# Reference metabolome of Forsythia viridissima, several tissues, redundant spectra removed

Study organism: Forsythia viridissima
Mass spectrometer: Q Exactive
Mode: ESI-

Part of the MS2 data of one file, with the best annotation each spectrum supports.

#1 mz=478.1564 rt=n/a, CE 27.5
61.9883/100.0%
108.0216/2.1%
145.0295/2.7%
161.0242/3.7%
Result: Formula only (level 4): ion C19H28NO13-; adduct uncertain.

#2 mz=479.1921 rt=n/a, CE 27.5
57.0345/2.2%
59.0138/6.3% (C2H3O2-)
61.9883/23.8%
69.0346/3.8%
71.0138/10.5% (C3H3O2-)
73.0294/2.8%
85.0294/3.8%
101.0244/6.5% (C4H5O3-)
107.0502/100.0% (C7H7O-)
108.0538/2.3%
113.0244/5.6% (C5H5O3-)
139.1128/14.8% (C9H15O-)
151.0400/26.1% (C8H7O3-)
161.0455/8.1% (C6H9O5-)
163.0398/2.8%
178.0633/2.4%
183.1024/56.1% (C10H15O3-)
184.1062/2.1%
193.0870/3.8%
Result: The ion is C24H31O10-.

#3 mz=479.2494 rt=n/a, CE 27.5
59.0137/100.0% (C2H3O2-)
87.0451/4.8% (C4H7O2-)
317.2117/2.0%
Result: The ion is C22H39O11-.

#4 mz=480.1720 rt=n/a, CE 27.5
59.0138/31.9% (C2H3O2-)
61.9883/100.0%
71.0138/2.5%
191.0560/10.8% (C7H11O6-)
Result: Level 4: C19H30NO13-.

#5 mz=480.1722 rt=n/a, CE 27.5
59.0138/48.2% (C2H3O2-)
61.9883/100.0%
71.0139/3.8%
89.0244/2.4%
101.0244/3.1%
113.0241/2.1%
161.0242/2.8%
191.0561/2.1%
373.1864/3.1%
Result: Level 4: C19H30NO13-.

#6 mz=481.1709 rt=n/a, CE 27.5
59.0137/2.8%
71.0138/2.7%
133.0295/26.4% (C8H5O2-)
135.0451/7.9% (C8H7O2-)
161.0243/100.0% (C9H5O3-)
162.0278/3.5%
179.0348/4.4% (C9H7O4-)
481.1709/58.8% (C23H29O11- (precursor))
Result: Likely formula C23H30O11 ([M-H]-, ion C23H29O11-).

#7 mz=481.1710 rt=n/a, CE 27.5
59.0138/3.2%
71.0138/3.0%
133.0295/27.3% (C8H5O2-)
135.0451/8.4% (C8H7O2-)
145.0294/3.5%
161.0243/100.0% (C9H5O3-)
162.0277/3.7%
179.0349/5.5% (C9H7O4-)
191.0561/6.5% (C7H11O6-)
481.1710/72.8% (C23H29O11- (precursor))
Result: Likely formula C23H30O11 ([M-H]-, ion C23H29O11-).

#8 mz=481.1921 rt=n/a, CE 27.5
55.0187/3.4% (C3H3O-)
59.0138/39.4% (C2H3O2-)
71.0138/47.6% (C3H3O2-)
72.9932/3.9% (C2HO3-)
73.0295/7.9% (C3H5O2-)
83.0139/5.8% (C4H3O2-)
85.0294/20.0% (C4H5O2-)
87.0088/3.3% (C3H3O3-)
89.0244/34.6% (C3H5O3-)
95.0137/3.8% (C5H3O2-)
96.9600/3.8%
99.0088/4.1% (C4H3O3-)
101.0244/38.0% (C4H5O3-)
111.0450/2.6% (C6H7O2-)
113.0245/27.7% (C5H5O3-)
119.0349/14.4% (C4H7O4-)
125.0243/2.2% (C6H5O3-)
131.0346/2.1% (C5H7O4-)
143.0348/5.2% (C6H7O4-)
157.0870/11.4% (C8H13O3-)
159.0298/2.4% (C6H7O5-)
161.0454/16.8% (C6H9O5-)
179.0560/7.8% (C6H11O6-)
241.0499/2.6%
271.0974/4.6%
319.1396/46.3% (C14H23O8-)
320.1438/2.9%
481.1924/100.0% (C20H33O13- (precursor))
Result: The ion is C20H33O13-.

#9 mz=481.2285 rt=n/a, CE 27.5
58.0058/2.6%
59.0137/68.0% (C2H3O2-)
61.9882/5.7%
71.0138/56.7% (C3H3O2-)
72.9929/2.5%
73.0294/16.6% (C3H5O2-)
85.0294/6.3% (C4H5O2-)
87.0087/2.2%
89.0244/100.0% (C3H5O3-)
99.0087/33.8% (C4H3O3-)
101.0244/37.7% (C4H5O3-)
113.0244/10.1% (C5H5O3-)
119.0349/6.5% (C4H7O4-)
119.0496/2.8%
125.0243/5.7% (C6H5O3-)
131.0349/16.6% (C5H7O4-)
139.0403/4.5% (C7H7O3-)
143.0351/2.8%
149.0454/77.3% (C5H9O5-)
161.0242/2.7%
161.0450/3.8%
163.0398/3.9%
179.0563/2.3%
191.0560/18.0% (C7H11O6-)
221.0665/4.1% (C8H13O7-)
251.0766/7.9%
319.0818/2.4%
481.2306/37.5% (C21H37O12- (precursor))
Result: Likely formula C21H38O12 ([M-H]-, ion C21H37O12-).

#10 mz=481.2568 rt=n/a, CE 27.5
78.9589/43.0% (O3P-)
96.9695/3.5%
152.9958/64.3% (C3H6O5P-)
171.0063/16.2% (C3H8O6P-)
227.0322/3.9%
245.0429/100.0% (C6H14O8P-)
253.2171/65.3% (C16H29O2-)
254.2198/3.2%
481.2567/53.1% (C22H42O9P- (precursor))
Result: [M-H]- of LPG 16:1, C22H43O9P (rule-based lipid annotation).

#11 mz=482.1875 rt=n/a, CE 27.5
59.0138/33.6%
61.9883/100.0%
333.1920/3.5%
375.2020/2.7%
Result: Not annotated.

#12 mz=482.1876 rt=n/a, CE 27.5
59.0137/36.0% (C2H3O2-)
61.9883/100.0%
71.0138/2.3%
89.0245/2.3%
375.2011/3.5%
Result: Level 4: C19H32NO13-.

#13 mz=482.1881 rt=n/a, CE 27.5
59.0138/37.0% (C2H3O2-)
61.9883/100.0%
71.0139/2.8%
101.0243/3.1%
108.0217/3.1%
109.0299/5.4% (C6H5O2-)
110.0327/2.6%
145.0294/8.2% (C9H5O2-)
146.0331/2.3%
152.0118/2.3%
153.0193/3.6%
333.1920/3.0%
375.2024/8.2% (C18H31O8-)
445.1528/3.3%
446.1541/5.0%
Result: The ion is best explained as C19H32NO13-.

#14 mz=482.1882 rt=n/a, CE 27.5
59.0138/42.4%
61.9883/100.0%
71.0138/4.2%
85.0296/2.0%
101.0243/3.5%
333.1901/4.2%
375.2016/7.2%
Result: No annotation.

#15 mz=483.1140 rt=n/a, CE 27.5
59.0136/2.4%
68.9981/3.6%
71.0138/4.9% (C3H3O2-)
73.0294/2.1%
85.0296/6.1% (C4H5O2-)
87.0087/2.6%
96.9600/2.1%
99.0088/6.6% (C4H3O3-)
101.0243/2.9%
111.0087/3.1%
113.0244/7.8% (C5H5O3-)
113.9958/19.4% (C4H2O4-•)
115.0037/8.9% (C4H3O4-)
119.0501/10.8% (C8H7O-)
127.0039/3.0%
129.0193/3.4%
133.0296/13.2% (C8H5O2-)
135.0451/4.0% (C8H7O2-)
157.0140/6.2% (C6H5O5-)
161.0243/44.3% (C9H5O3-)
163.0398/9.5% (C9H7O3-)
174.0167/18.7% (C6H6O6-•)
179.0347/2.2%
277.0563/39.0% (C10H13O9-)
337.0774/100.0% (C12H17O11-)
338.0823/4.8%
423.0931/2.3%
483.1138/83.4% (C21H23O13- (precursor))
Result: Likely formula C21H24O13 ([M-H]-, ion C21H23O13-).

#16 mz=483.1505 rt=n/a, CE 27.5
59.0138/100.0% (C2H3O2-)
61.9883/2.3%
71.0138/6.7% (C3H3O2-)
73.0295/2.4%
89.0246/2.7%
101.0247/2.1%
113.0247/2.3%
Result: Tentative composition C22H27O12-.

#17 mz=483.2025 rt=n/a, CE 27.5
59.0135/2.3%
71.0137/2.2%
97.0657/13.0% (C6H9O-)
121.0665/2.5%
124.0166/3.7%
151.0397/2.9%
177.0556/3.0%
219.0665/3.3%
253.0497/2.3%
269.0811/2.8%
283.0632/2.0%
298.0858/3.8%
313.1053/2.9%
343.1186/34.3% (C19H19O6-)
371.1133/93.0% (C20H19O7-)
372.1180/8.6%
386.1368/100.0% (C21H22O7-•)
387.1420/10.9%
451.1731/2.3%
Result: Likely formula C27H32O8 ([M-H]-, ion C27H31O8-).

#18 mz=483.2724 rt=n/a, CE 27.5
78.9590/17.8% (O3P-)
152.9958/32.1% (C3H6O5P-)
227.0325/3.7%
255.2327/100.0% (C16H31O2-)
256.2361/7.0%
483.2726/69.1% (C22H44O9P- (precursor))
Result: [M-H]- of LPG 16:0, C22H45O9P (rule-based lipid annotation).

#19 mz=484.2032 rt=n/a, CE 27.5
59.0138/38.2% (C2H3O2-)
61.9883/100.0%
335.2088/2.1%
377.2173/3.7%
Result: Precursor ion composition C19H34NO13-; no structure assigned.

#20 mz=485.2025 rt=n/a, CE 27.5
59.0138/100.0% (C2H3O2-)
71.0138/39.7% (C3H3O2-)
73.0294/68.3% (C3H5O2-)
79.0552/2.8%
81.0344/3.5%
83.0138/18.0% (C4H3O2-)
85.0295/5.2% (C4H5O2-)
89.0244/9.4% (C3H5O3-)
95.0501/3.6%
99.0451/13.0% (C5H7O2-)
101.0244/54.0% (C4H5O3-)
107.0502/6.0% (C7H7O-)
113.0244/17.8% (C5H5O3-)
113.0605/3.1%
119.0348/5.3% (C4H7O4-)
131.0352/5.2% (C5H7O4-)
139.0763/3.5%
143.0349/4.4% (C6H7O4-)
149.0455/4.8% (C5H9O5-)
155.0348/2.5%
159.1176/3.8%
161.0453/11.9% (C6H9O5-)
187.1127/48.5% (C13H15O-)
188.1161/2.7%
219.1385/15.8%
231.1018/5.2%
263.1284/53.1%
264.1317/3.6%
Result: Likely formula C23H34O11 ([M-H]-, ion C23H33O11-).

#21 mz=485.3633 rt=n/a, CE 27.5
97.0659/6.3% (C6H9O-)
389.2834/3.0%
391.3005/3.5%
405.3159/8.9% (C29H41O-)
407.3313/11.8%
441.3369/9.7%
451.3214/37.1% (C30H43O3-)
452.3239/3.8%
453.3370/100.0% (C30H45O3-)
454.3406/9.8%
471.3463/4.2%
485.3651/20.3% (C31H49O4- (precursor))
Result: Likely formula C31H50O4 ([M-H]-, ion C31H49O4-). Class: Prenol lipids.

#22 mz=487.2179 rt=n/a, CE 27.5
59.0137/100.0% (C2H3O2-)
61.9883/4.5%
71.0137/15.8% (C3H3O2-)
73.0294/6.4% (C3H5O2-)
85.0294/5.5% (C4H5O2-)
89.0244/7.1% (C3H5O3-)
99.0089/2.5%
101.0243/13.4% (C4H5O3-)
113.0244/8.4% (C5H5O3-)
119.0353/2.8%
119.0502/6.3% (C8H7O-)
133.0298/2.9%
135.0451/7.4% (C8H7O2-)
143.0352/3.6%
145.0293/4.6% (C9H5O2-)
147.0451/4.0% (C9H7O2-)
161.0242/8.5% (C9H5O3-)
161.0455/8.0% (C6H9O5-)
163.0402/8.3% (C9H7O3-)
175.0401/2.8%
179.0345/6.3% (C9H7O4-)
189.0920/7.5% (C12H13O2-)
203.0348/4.8% (C11H7O4-)
229.1228/3.0%
235.0617/2.8%
247.1338/13.9% (C15H19O3-)
341.1093/3.3%
427.1967/4.3%
Result: The ion is C23H35O11-.
